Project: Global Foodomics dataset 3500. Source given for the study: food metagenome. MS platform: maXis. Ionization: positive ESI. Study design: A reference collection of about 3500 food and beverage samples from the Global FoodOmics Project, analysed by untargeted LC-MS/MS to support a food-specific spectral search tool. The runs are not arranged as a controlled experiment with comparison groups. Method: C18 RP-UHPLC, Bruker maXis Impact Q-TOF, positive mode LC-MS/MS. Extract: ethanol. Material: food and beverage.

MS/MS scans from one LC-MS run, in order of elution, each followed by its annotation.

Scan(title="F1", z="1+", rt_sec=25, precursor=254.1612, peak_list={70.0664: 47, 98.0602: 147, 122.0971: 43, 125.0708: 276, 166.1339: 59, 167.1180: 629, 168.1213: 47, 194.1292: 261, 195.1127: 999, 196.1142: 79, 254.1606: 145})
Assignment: Composition C11H20N5O2+; not identified further. Class: Carboxylic acids and derivatives.

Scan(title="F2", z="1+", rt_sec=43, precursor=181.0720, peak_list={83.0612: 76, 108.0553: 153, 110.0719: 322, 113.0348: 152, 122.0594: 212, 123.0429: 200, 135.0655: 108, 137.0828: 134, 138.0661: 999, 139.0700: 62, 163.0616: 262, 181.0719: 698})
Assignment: Level 2: Theobromine | C7H8N4O2 | [M+H]+ | n1(C)cnc2c1c(=O)[nH]c(=O)n2C. Class: Organoheterocyclic compounds > Imidazopyrimidines.

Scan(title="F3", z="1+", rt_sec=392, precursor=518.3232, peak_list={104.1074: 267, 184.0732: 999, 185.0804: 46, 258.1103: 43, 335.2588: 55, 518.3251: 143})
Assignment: LPC 18:3, C26H48NO7P, [M+H]+; lysophosphatidylcholine by its class-specific fragments.

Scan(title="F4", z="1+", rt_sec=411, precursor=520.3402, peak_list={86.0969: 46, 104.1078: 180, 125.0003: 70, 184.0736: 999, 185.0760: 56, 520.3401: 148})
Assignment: Level 3: LPC 18:2 | C26H50NO7P | [M+H]+.

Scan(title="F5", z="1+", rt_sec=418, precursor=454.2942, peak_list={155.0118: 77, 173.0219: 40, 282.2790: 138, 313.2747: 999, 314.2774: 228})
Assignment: LPE 16:0, C21H44NO7P, [M+H]+; lysophosphatidylethanolamine by its class-specific fragments.

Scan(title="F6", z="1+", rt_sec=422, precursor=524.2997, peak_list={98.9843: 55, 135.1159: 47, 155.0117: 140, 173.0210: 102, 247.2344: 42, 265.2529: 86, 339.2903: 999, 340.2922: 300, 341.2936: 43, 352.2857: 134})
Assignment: [M+H]+ of C24H46NO9P. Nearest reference: LPS 18:1; the fit is partial. (lysophosphatidylserine)

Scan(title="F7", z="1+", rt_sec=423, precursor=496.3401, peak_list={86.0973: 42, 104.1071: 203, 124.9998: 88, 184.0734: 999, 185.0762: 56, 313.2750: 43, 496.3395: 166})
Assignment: [M+H]+ of LPC 16:0, C24H50NO7P (rule-based lipid annotation).

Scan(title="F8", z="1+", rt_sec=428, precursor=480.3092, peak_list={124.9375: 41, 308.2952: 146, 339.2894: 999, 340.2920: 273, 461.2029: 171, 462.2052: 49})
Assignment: LPE 18:1, C23H46NO7P, [M+H]+; lysophosphatidylethanolamine by its class-specific fragments. The chain is known only by its carbons and double bonds.

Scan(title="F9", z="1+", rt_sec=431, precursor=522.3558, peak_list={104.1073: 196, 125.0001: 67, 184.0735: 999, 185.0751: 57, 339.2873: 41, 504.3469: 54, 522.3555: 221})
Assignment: Fragments are those of a lysophosphatidylcholine. Mass fits LPC 18:1, C26H52NO7P, as [M+H]+. The chain is known only by its carbons and double bonds.

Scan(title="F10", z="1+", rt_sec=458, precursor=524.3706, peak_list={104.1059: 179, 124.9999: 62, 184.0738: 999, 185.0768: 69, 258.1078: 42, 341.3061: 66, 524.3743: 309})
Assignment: LPC 18:0, C26H54NO7P, [M+H]+; lysophosphatidylcholine by its class-specific fragments.

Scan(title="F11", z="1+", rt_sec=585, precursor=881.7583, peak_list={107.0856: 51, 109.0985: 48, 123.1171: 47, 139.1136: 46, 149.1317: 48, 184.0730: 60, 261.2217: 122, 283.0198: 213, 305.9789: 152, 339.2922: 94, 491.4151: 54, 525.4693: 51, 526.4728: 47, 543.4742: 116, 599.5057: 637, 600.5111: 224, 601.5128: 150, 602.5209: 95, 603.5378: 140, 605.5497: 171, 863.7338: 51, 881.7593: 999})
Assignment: C57H101O6+; most likely C57H100O6 as [M+H]+. No structure assigned. Class: Glycerolipids.

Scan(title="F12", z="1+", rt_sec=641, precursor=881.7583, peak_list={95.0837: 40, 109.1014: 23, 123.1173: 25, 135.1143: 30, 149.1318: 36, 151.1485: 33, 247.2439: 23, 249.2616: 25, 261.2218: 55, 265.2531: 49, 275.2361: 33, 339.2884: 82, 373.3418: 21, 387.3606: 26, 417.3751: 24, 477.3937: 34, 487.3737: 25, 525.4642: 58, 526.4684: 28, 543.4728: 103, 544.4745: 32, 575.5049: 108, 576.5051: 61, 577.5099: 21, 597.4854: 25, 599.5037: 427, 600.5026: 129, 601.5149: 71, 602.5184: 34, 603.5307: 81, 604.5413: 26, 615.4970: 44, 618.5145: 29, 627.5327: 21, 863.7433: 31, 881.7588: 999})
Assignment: C57H101O6+; most likely C57H100O6 as [M+H]+. No structure assigned. Class: Glycerolipids.
